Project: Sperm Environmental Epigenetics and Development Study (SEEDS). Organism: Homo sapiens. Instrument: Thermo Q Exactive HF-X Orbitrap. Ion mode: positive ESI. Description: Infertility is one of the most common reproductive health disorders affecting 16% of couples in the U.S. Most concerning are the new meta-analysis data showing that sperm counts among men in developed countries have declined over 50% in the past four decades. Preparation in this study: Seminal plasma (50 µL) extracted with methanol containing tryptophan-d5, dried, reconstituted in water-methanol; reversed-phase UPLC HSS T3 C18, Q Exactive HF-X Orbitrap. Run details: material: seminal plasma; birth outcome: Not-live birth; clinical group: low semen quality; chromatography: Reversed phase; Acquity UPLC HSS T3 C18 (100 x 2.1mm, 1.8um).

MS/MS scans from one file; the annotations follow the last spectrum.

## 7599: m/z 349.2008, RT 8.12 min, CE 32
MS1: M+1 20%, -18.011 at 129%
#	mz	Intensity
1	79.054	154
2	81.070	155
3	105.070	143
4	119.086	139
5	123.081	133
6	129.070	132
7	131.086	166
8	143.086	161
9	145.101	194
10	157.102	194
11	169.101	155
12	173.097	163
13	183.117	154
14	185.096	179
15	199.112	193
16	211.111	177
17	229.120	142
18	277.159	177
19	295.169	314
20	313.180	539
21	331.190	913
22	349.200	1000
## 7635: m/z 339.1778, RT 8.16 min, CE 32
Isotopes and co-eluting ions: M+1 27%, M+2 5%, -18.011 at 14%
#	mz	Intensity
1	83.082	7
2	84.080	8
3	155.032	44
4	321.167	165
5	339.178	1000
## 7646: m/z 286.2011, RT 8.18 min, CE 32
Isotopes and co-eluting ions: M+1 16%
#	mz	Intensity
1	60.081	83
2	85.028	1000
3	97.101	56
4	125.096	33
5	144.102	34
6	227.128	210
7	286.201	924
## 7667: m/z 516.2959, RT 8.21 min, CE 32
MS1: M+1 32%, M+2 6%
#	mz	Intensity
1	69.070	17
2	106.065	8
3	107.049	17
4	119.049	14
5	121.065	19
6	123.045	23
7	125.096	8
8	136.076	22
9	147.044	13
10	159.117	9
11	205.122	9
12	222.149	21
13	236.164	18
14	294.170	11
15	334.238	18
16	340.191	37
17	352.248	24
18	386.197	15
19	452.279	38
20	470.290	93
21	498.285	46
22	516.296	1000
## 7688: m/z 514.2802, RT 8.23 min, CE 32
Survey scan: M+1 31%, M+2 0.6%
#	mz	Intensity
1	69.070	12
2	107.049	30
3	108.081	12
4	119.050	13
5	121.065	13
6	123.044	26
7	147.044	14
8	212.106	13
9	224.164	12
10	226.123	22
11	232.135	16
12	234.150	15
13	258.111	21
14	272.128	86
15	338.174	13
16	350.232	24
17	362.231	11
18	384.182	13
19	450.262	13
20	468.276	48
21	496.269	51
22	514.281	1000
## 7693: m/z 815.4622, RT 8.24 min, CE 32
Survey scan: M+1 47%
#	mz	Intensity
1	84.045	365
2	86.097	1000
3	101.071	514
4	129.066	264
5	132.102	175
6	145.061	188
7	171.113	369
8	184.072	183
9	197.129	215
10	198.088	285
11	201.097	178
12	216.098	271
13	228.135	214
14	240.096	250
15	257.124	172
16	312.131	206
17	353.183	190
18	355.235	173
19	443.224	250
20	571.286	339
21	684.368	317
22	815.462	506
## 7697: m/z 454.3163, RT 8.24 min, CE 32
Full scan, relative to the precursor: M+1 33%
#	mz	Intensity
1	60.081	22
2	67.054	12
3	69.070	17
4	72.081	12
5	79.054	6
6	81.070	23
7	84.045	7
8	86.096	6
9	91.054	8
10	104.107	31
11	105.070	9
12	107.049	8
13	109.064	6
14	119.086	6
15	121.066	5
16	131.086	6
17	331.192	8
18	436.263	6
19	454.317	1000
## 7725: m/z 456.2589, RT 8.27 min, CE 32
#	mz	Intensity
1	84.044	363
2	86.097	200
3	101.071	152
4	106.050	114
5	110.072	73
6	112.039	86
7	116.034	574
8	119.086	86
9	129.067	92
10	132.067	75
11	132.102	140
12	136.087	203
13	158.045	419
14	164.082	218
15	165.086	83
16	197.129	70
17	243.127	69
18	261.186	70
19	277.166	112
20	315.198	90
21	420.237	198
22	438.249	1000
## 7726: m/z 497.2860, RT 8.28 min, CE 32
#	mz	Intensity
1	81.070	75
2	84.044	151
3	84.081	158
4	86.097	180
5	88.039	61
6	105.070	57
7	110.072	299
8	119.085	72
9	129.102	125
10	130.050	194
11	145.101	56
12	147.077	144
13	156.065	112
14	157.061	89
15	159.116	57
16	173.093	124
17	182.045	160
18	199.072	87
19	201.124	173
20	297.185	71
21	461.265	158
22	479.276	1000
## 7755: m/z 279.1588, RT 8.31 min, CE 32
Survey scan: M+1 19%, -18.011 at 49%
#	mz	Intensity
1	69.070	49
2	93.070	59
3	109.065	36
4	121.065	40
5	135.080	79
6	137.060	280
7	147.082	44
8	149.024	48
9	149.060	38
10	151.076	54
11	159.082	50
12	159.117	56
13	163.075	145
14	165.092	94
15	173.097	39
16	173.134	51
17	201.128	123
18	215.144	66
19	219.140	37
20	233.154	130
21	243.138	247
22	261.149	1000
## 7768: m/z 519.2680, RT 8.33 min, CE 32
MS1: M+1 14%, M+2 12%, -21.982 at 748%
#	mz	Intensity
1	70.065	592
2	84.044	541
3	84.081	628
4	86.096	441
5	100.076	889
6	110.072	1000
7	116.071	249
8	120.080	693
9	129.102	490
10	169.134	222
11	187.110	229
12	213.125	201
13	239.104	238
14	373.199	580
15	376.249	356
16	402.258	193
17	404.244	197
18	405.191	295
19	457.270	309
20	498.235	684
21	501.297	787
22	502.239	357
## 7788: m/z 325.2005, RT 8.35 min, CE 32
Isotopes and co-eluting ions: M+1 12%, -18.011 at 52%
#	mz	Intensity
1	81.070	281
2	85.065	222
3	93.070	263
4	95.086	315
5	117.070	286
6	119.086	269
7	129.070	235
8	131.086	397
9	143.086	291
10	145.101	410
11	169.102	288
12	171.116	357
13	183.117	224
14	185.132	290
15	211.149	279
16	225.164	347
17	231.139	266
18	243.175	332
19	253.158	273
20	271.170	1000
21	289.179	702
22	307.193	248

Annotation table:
7599 (349.2008): Composition C20H29O5+; not identified further.
Peaks:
  79.054 C6H7+
  81.070 C6H9+
  105.070 C8H9+
  119.086 C9H11+
  123.081 C8H11O+
  129.070 C10H9+
  131.086 C10H11+
  143.086 C11H11+
  145.101 C11H13+
  157.102 C12H13+
  169.101 C13H13+
  173.097 C12H13O+
  183.117 C14H15+
  185.096 C13H13O+
  199.112 C14H15O+
  277.159 C20H21O+
  295.169 C20H23O2+
  313.180 C20H25O3+
  331.190 C20H27O4+
  349.200 C20H29O5+ (precursor)
7635 (339.1778): Composition C16H28NaO6+; not identified further.
Peaks:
  155.032 C5H8NaO4+
  321.167 C16H26NaO5+
  339.178 C16H28NaO6+ (precursor)
7646 (286.2011): Composition C15H28NO4+; not identified further.
Peaks:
  60.081 C3H10N+
  85.028 C4H5O2+
  97.101 C7H13+
  227.128 C12H19O4+
  286.201 C15H28NO4+ (precursor)
7667 (516.2959): C29H42NO7+; most likely C29H41NO7 as [M+H]+. No structure assigned.
Peaks:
  69.070 C5H9+
  106.065 C7H8N+
  107.049 C7H7O+
  119.049 C8H7O+
  121.065 C8H9O+
  123.045 C7H7O2+
  125.096 C8H13O+
  136.076 C8H10NO+
  147.044 C9H7O2+
  159.117 C12H15+
  205.122 C13H17O2+
  222.149 C13H20NO2+
  236.164 C14H22NO2+
  294.170 C16H24NO4+
  334.238 C20H32NO3+
  340.191 C21H26NO3+
  352.248 C20H34NO4+
  386.197 C22H28NO5+
  452.279 C28H38NO4+
  470.290 C28H40NO5+
  498.285 C29H40NO6+
  516.296 C29H42NO7+ (precursor)
7688 (514.2802): Composition C29H40NO7+; not identified further.
Peaks:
  69.070 C5H9+
  107.049 C7H7O+
  108.081 C7H10N+
  119.050 C8H7O+
  121.065 C8H9O+
  123.044 C7H7O2+
  147.044 C9H7O2+
  224.164 C13H22NO2+
  226.123 C15H16NO+
  272.128 C16H18NO3+
  338.174 C18H26O6+•
  384.182 C22H26NO5+
  450.262 C25H38O7+•
  468.276 C28H38NO5+
  496.269 C29H38NO6+
  514.281 C29H40NO7+ (precursor)
7693 (815.4622): C35H63N10O12+; most likely C35H62N10O12 as [M+H]+. No structure assigned.
Peaks:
  84.045 C4H6NO+
  86.097 C5H12N+
  101.071 C4H9N2O+
  129.066 C5H9N2O2+
  132.102 C6H14NO2+
  145.061 C5H9N2O3+
  171.113 C8H15N2O2+
  184.072 C7H10N3O3+
  197.129 C10H17N2O2+
  198.088 C8H12N3O3+
  216.098 C8H14N3O4+
  228.135 C10H18N3O3+
  240.096 C8H12N6O3+•
  257.124 C10H17N4O4+
  815.462 C35H63N10O12+ (precursor)
7697 (454.3163): Best ion formula, uncertain: C25H44NO6+.
Peaks:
  60.081 C3H10N+
  67.054 C5H7+
  69.070 C5H9+
  72.081 C4H10N+
  79.054 C6H7+
  81.070 C6H9+
  84.045 C4H6NO+
  86.096 C5H12N+
  91.054 C7H7+
  104.107 C5H14NO+
  105.070 C8H9+
  107.049 C7H7O+
  109.064 C7H9O+
  119.086 C9H11+
  121.066 C8H9O+
  131.086 C10H11+
  454.317 C25H44NO6+ (precursor)
7725 (456.2589): Composition C23H38NO8+; not identified further.
Peaks:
  84.044 C4H6NO+
  86.097 C5H12N+
  106.050 C3H8NO3+
  112.039 C5H6NO2+
  116.034 C4H6NO3+
  119.086 C9H11+
  132.102 C6H14NO2+
  158.045 C6H8NO4+
  261.186 C17H25O2+
  277.166 C13H25O6+
  420.237 C23H34NO6+
  438.249 C23H36NO7+
7726 (497.2860): Composition C25H41N2O8+; not identified further. This ion alone may not settle the call.
Peaks:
  81.070 C6H9+
  84.044 C4H6NO+
  84.081 C5H10N+
  86.097 C5H12N+
  88.039 C3H6NO2+
  105.070 C8H9+
  119.085 C9H11+
  129.102 C6H13N2O+
  130.050 C5H8NO3+
  145.101 C11H13+
  147.077 C5H11N2O3+
  156.065 C7H10NO3+
  157.061 C6H9N2O3+
  159.116 C12H15+
  182.045 C8H8NO4+
  199.072 C8H11N2O4+
  201.124 C9H17N2O3+
  461.265 C25H37N2O6+
  479.276 C25H39N2O7+
7755 (279.1588): C16H23O4+; most likely C16H22O4 as [M+H]+. No structure assigned.
Peaks:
  69.070 C5H9+
  93.070 C7H9+
  121.065 C8H9O+
  135.080 C9H11O+
  137.060 C8H9O2+
  149.024 C8H5O3+
  151.076 C9H11O2+
  159.082 C11H11O+
  159.117 C12H15+
  163.075 C10H11O2+
  165.092 C10H13O2+
  173.134 C13H17+
  201.128 C14H17O+
  233.154 C15H21O2+
  243.138 C16H19O2+
  261.149 C16H21O3+
7768 (519.2680): Composition C25H40N2NaO8+; not identified further. This ion alone may not settle the call.
Peaks:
  70.065 C4H8N+
  84.044 C4H6NO+
  84.081 C5H10N+
  86.096 C5H12N+
  100.076 C5H10NO+
  116.071 C5H10NO2+
  120.080 C8H10N+
  129.102 C6H13N2O+
  169.134 C9H17N2O+
  187.110 C11H16NaO+
  213.125 C13H18NaO+
  239.104 C14H16NaO2+
  373.199 C20H30NaO5+
  376.249 C22H34NO4+
  404.244 C23H34NO5+
  405.191 C22H29O7+
7788 (325.2005): Composition C18H29O5+; not identified further.
Peaks:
  81.070 C6H9+
  85.065 C5H9O+
  93.070 C7H9+
  95.086 C7H11+
  117.070 C9H9+
  119.086 C9H11+
  129.070 C10H9+
  131.086 C10H11+
  143.086 C11H11+
  145.101 C11H13+
  169.102 C13H13+
  171.116 C13H15+
  211.149 C16H19+
  225.164 C17H21+
  231.139 C15H19O2+
  243.175 C17H23O+
  253.158 C18H21O+
  271.170 C18H23O2+
  289.179 C18H25O3+
